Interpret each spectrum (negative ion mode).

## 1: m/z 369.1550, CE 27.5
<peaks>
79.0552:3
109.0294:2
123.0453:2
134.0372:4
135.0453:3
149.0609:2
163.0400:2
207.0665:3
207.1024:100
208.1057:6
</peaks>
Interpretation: Ion C18H25O8-, likely [M-H]- of C18H26O8; structure open. Class: Organooxygen compounds.

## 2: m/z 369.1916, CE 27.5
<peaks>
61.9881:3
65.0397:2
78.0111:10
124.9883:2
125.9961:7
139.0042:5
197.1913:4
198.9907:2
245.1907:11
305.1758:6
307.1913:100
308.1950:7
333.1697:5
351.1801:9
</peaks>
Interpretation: Assigned ions: 307.1913 C18H27O4-, 305.1758 C18H25O4-, 245.1907 C17H25O-. Ion C19H29O7-, likely [M-H]- of C19H30O7; structure open.

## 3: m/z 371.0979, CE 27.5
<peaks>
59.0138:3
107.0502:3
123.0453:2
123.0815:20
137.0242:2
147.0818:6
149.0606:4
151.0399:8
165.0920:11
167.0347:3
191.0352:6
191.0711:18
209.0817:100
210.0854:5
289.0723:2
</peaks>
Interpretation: Fragments: 209.0817 C11H13O4-, 123.0815 C8H11O-. The ion is C16H19O10-.

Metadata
Study organism: Ardisia japonica
Instrument: Q Exactive
Title: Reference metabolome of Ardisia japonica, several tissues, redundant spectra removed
